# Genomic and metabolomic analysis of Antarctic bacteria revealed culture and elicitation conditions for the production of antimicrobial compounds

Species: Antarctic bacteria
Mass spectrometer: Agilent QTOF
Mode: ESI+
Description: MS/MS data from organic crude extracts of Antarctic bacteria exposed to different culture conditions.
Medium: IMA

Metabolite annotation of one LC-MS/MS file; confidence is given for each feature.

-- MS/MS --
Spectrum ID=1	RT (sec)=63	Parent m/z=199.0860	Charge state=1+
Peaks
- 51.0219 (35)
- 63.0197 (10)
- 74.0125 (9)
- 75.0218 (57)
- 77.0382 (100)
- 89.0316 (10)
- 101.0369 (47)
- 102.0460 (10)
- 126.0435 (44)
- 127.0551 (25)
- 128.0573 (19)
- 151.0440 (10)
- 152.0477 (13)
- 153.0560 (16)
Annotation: C12H11N2O+; most likely C12H10N2O as [M+H]+. No structure assigned. Confidence 0.97.
Annotated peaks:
51.0219 C4H3+
77.0382 C6H5+
101.0369 C8H5+ (loss of C4H6N2O)
127.0551 C10H7+ (loss of C2H4N2O)
152.0477 C11H6N+ (loss of CH5NO)

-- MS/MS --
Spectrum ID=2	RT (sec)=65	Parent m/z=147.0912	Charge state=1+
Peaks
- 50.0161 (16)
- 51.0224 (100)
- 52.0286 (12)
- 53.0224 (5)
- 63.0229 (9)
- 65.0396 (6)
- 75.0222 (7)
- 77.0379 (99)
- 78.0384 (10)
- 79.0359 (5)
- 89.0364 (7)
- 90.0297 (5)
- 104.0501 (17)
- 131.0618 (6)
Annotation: The ion is C9H11N2+. Confidence 1.00.
Annotated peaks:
51.0224 C4H3+ (loss of C5H8N2)
63.0229 C5H3+ (loss of C4H8N2)
65.0396 C5H5+ (loss of C4H6N2)
77.0379 C6H5+ (loss of C3H6N2)
104.0501 C7H6N+ (loss of C2H5N)

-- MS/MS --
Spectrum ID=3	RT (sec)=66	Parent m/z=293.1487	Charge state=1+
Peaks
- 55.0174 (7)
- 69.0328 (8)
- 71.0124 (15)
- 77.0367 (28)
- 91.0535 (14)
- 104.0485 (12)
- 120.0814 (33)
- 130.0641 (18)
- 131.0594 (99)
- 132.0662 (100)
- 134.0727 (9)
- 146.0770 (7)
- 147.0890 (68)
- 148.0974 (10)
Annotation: C15H21N2O4+; most likely C15H20N2O4 as [M+H]+. No structure assigned. Confidence 0.97.
Annotated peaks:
55.0174 C3H3O+
69.0328 C4H5O+
71.0124 C3H3O2+
91.0535 C7H7+
104.0485 C7H6N+
120.0814 C8H10N+
130.0641 C9H8N+
131.0594 C8H7N2+
132.0662 C5H10NO3+
148.0974 C6H14NO3+

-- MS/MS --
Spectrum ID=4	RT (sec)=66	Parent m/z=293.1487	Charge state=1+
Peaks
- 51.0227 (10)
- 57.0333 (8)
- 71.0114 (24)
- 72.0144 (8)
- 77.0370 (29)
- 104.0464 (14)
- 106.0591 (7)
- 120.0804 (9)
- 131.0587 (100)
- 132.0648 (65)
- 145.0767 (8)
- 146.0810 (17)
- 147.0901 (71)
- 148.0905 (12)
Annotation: C15H21N2O4+; most likely C15H20N2O4 as [M+H]+. No structure assigned. Class: Nucleoside and nucleotide analogues. Confidence 0.97.
Annotated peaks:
51.0227 C4H3+
57.0333 C3H5O+
71.0114 C3H3O2+
77.0370 C6H5+
120.0804 C8H10N+
131.0587 C8H7N2+
132.0648 C5H10NO3+
145.0767 C9H9N2+
146.0810 C6H12NO3+
147.0901 C9H11N2+

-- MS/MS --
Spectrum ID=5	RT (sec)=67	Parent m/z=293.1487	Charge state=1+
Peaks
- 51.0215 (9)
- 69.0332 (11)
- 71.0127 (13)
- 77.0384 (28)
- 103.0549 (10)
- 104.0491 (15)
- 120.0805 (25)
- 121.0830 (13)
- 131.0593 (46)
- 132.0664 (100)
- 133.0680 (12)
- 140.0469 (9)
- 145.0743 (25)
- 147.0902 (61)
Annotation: C15H21N2O4+; most likely C15H20N2O4 as [M+H]+. No structure assigned. Class: Nucleoside and nucleotide analogues. Confidence 0.96.
Annotated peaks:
51.0215 C4H3+
69.0332 C4H5O+
71.0127 C3H3O2+
77.0384 C6H5+
103.0549 C8H7+
104.0491 C7H6N+
120.0805 C8H10N+
131.0593 C8H7N2+
132.0664 C5H10NO3+
145.0743 C9H9N2+
147.0902 C9H11N2+

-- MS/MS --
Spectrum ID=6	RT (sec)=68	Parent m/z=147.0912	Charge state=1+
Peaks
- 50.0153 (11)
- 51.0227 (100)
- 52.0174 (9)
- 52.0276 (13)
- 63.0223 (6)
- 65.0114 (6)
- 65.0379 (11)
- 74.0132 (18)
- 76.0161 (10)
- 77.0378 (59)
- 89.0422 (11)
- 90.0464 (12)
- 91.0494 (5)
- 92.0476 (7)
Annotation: The ion is C9H11N2+. Confidence 1.00.
Annotated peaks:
51.0227 C4H3+ (loss of C5H8N2)
52.0174 C3H2N+ (loss of C6H9N)
63.0223 C5H3+ (loss of C4H8N2)
65.0379 C5H5+ (loss of C4H6N2)
77.0378 C6H5+ (loss of C3H6N2)
92.0476 C6H6N+ (loss of C3H5N)

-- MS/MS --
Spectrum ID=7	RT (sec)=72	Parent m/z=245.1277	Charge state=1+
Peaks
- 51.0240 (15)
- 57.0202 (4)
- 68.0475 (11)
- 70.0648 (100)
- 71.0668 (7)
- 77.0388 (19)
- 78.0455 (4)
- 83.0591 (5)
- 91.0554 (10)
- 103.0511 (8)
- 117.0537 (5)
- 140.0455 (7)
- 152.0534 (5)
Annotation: C14H17N2O2+; most likely C14H16N2O2 as [M+H]+. No structure assigned. Confidence 0.93.
Annotated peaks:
51.0240 C4H3+
70.0648 C4H8N+
77.0388 C6H5+
83.0591 C4H7N2+
91.0554 C7H7+
103.0511 C3H7N2O2+

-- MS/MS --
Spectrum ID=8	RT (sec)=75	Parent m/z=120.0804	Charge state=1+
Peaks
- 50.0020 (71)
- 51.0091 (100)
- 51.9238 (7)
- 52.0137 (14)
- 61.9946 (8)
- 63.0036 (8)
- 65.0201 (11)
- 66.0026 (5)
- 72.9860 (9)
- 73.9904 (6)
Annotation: The ion is C8H10N+. Confidence 0.99.
Annotated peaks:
50.0020 C3N+ (loss of C5H10)

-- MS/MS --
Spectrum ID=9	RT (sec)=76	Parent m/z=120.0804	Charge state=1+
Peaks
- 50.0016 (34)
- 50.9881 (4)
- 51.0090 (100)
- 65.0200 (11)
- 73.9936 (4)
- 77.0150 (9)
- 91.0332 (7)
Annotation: The ion is C8H10N+. Confidence 0.99.
Annotated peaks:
50.0016 C3N+ (loss of C5H10)

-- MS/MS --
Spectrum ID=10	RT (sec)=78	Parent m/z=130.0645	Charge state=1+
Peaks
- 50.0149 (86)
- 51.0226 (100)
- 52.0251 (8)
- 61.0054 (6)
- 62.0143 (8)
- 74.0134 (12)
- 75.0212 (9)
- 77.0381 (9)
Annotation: [M+H]+, C9H7N, n1cccc2ccccc12, Quinoline [level 2].
Annotated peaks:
51.0226 C4H3+ (loss of C5H5N)
77.0381 C6H5+ phenyl

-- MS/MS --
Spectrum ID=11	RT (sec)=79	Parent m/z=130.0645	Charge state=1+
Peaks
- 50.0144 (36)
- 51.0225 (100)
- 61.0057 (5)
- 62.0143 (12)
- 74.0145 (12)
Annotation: [M+H]+, C9H7N, c1ccc2ncccc2c1, Quinoline [level 2].
Annotated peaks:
51.0225 C4H3+ (loss of C5H5N)

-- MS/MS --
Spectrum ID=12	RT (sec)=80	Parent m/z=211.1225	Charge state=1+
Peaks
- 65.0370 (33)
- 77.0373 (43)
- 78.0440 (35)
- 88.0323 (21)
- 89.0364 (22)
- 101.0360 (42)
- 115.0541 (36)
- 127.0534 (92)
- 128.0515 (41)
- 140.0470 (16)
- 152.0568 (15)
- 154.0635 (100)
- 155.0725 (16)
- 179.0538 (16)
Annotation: C14H15N2+; most likely C14H14N2 as [M+H]+. No structure assigned. Confidence 0.94.
Possible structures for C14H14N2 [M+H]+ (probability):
1-propyl-9H-pyrido[3,4-b]indole, CCCc1nccc2c1[nH]c1ccccc12, p=0.41
other, p=0.59
Annotated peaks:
65.0370 C5H5+
77.0373 C6H5+
115.0541 C9H7+ (loss of C5H8N2)
127.0534 C10H7+ (loss of C4H8N2)
154.0635 C11H8N+ (loss of C3H7N)

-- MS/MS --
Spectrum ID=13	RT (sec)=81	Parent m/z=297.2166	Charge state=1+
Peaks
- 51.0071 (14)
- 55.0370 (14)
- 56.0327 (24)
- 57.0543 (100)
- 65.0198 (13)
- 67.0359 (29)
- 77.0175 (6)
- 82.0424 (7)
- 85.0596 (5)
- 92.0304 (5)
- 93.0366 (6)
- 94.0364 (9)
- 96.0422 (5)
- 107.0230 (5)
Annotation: Unknown.

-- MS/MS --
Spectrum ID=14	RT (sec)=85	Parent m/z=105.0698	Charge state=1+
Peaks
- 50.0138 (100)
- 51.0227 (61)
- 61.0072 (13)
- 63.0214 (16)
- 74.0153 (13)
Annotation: The ion is C8H9+. Confidence 1.00.
Annotated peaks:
51.0227 C4H3+ (loss of C4H6)
63.0214 C5H3+ (loss of C3H6)

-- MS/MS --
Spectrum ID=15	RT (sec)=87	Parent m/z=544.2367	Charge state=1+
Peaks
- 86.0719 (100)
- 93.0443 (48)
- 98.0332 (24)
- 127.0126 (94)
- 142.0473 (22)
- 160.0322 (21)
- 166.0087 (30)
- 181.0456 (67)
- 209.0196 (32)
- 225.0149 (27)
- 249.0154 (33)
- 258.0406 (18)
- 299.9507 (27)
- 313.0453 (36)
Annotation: Unknown.

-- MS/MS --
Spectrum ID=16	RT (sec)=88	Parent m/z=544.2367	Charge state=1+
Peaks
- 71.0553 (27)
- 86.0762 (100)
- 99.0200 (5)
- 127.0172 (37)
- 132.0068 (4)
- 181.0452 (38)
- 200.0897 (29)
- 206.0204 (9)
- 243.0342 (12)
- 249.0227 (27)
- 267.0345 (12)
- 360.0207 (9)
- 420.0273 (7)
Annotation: No annotation.

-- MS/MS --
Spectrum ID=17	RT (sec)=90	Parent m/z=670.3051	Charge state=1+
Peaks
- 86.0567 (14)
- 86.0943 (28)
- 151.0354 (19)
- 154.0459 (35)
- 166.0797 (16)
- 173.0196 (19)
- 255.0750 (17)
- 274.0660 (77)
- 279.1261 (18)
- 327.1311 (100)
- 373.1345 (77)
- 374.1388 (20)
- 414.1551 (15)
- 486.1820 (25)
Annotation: No confident match or formula.

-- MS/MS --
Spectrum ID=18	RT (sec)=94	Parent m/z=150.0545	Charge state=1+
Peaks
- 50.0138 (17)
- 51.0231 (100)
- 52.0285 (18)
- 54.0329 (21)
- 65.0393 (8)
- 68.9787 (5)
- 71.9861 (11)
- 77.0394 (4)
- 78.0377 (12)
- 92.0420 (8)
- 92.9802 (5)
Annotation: C8H8NO2+; most likely C8H7NO2 as [M+H]+. No structure assigned. Confidence 0.95.
Annotated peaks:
51.0231 C4H3+ (loss of C4H5NO2)
54.0329 C3H4N+ (loss of C5H4O2)
65.0393 C5H5+ (loss of C3H3NO2)
77.0394 C6H5+ (loss of C2H3NO2)

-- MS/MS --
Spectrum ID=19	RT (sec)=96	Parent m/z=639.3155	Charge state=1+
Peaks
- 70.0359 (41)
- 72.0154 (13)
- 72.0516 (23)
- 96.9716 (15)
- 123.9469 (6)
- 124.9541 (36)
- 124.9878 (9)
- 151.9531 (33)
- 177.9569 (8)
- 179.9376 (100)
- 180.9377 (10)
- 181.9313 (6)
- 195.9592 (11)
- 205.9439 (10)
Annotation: No annotation.

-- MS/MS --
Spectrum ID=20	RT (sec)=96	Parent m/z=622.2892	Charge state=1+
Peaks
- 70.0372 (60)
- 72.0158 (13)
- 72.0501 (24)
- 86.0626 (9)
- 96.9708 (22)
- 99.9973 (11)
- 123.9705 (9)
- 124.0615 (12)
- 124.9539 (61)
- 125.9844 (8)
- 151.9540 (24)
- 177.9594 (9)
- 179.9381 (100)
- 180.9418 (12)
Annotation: No annotation.

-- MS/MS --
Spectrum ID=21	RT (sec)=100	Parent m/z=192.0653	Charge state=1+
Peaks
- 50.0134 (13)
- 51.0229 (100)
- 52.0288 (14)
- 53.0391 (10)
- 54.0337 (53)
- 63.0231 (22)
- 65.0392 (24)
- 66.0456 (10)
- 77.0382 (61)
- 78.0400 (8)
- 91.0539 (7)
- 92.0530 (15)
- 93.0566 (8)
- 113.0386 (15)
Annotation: C10H10NO3+; most likely C10H9NO3 as [M+H]+. No structure assigned. Confidence 0.76.
Annotated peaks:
51.0229 C4H3+
53.0391 C4H5+
54.0337 C3H4N+
63.0231 C5H3+
65.0392 C5H5+
77.0382 C6H5+
91.0539 C7H7+
113.0386 C9H5+ (loss of CH5NO3)

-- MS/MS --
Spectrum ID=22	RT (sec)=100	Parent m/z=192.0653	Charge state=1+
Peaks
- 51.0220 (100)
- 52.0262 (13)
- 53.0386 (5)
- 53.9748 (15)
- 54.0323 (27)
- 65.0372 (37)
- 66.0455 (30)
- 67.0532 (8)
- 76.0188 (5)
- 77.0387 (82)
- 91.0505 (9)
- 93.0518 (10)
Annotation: C10H10NO3+; most likely C10H9NO3 as [M+H]+. No structure assigned. Confidence 0.77.
Annotated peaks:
51.0220 C4H3+
53.0386 C4H5+
54.0323 C3H4N+
65.0372 C5H5+
67.0532 C5H7+
77.0387 C6H5+

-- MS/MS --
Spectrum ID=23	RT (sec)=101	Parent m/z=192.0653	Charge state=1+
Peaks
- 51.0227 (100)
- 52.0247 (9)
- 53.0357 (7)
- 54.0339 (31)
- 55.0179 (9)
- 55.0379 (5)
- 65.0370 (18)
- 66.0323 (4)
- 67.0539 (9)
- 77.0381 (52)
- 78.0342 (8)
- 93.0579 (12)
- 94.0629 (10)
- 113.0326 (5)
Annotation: The ion is C10H10NO3+. Confidence 0.97.
Annotated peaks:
51.0227 C4H3+
54.0339 C3H4N+
55.0179 C3H3O+
65.0370 C5H5+
66.0323 C4H4N+
67.0539 C5H7+
77.0381 C6H5+
78.0342 C5H4N+

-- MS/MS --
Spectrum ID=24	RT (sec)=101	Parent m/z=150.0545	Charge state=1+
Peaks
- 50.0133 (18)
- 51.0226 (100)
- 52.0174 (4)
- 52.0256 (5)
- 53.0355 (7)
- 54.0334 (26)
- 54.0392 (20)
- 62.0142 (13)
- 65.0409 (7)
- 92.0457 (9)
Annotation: C8H8NO2+; most likely C8H7NO2 as [M+H]+. No structure assigned. Confidence 0.94.
Annotated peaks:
51.0226 C4H3+ (loss of C4H5NO2)
54.0334 C3H4N+ (loss of C5H4O2)

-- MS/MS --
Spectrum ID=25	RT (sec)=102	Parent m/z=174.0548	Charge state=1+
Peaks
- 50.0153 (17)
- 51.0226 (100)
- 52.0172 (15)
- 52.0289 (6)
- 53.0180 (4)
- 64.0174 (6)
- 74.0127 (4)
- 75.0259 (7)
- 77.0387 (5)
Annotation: Best ion formula, uncertain: C10H8NO2+. Another ion of the same compound would help confirm this. Confidence 0.72.
Annotated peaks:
51.0226 C4H3+
52.0172 C3H2N+
64.0174 C4H2N+
77.0387 C6H5+ (loss of C4H3NO2)

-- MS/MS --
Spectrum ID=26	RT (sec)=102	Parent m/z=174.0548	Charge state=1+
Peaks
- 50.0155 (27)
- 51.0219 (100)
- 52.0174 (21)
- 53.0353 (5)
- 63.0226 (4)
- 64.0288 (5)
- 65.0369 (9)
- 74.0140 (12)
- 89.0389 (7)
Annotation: Best ion formula, uncertain: C10H8NO2+. Another ion of the same compound would help confirm this. Confidence 0.52.
Annotated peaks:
51.0219 C4H3+
52.0174 C3H2N+
63.0226 C5H3+
65.0369 C5H5+
89.0389 C7H5+ (loss of C3H3NO2)

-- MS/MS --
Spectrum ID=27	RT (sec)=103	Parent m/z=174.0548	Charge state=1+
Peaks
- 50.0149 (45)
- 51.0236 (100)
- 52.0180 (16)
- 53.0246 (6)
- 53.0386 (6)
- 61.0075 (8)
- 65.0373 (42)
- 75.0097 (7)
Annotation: Precursor ion composition C10H8NO2+; no structure assigned.
Annotated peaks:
51.0236 C4H3+
52.0180 C3H2N+
53.0386 C4H5+
65.0373 C5H5+

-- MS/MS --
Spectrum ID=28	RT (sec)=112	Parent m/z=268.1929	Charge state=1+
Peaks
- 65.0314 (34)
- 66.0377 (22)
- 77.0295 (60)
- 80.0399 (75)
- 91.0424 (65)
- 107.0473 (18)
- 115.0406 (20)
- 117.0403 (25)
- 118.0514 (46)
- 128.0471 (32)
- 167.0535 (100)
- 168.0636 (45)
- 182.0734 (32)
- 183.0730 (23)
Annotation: Unknown.

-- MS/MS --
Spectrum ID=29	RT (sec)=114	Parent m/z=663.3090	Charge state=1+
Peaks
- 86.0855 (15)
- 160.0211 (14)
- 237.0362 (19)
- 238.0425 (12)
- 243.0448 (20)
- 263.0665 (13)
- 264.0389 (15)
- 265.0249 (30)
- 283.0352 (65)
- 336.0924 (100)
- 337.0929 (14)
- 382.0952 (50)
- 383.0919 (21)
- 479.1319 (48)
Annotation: No confident match or formula.

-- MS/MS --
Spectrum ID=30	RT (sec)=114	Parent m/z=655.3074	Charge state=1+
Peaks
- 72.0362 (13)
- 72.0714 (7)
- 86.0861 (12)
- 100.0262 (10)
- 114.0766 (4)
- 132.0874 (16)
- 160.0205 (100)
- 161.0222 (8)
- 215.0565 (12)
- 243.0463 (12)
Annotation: Unknown.

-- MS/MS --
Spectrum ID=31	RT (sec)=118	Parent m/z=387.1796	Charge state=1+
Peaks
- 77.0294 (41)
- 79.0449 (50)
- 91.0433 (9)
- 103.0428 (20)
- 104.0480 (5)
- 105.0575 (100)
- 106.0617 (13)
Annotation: Unassigned.

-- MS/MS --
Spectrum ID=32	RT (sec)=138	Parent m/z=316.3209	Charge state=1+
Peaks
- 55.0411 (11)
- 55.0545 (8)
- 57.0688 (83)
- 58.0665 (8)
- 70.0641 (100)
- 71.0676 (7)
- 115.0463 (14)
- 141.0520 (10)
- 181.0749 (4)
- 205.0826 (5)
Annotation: The ion is C19H42NO2+. Confidence 1.00.
Annotated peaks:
55.0545 C4H7+
57.0688 C4H9+
58.0665 C3H8N+
70.0641 C4H8N+

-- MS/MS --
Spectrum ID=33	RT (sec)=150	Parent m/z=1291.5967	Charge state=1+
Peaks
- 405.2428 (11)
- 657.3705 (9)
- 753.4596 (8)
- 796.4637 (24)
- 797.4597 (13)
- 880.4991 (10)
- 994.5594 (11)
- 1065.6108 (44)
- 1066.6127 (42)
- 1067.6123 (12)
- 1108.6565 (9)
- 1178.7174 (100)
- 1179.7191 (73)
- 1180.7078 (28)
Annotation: Unassigned.
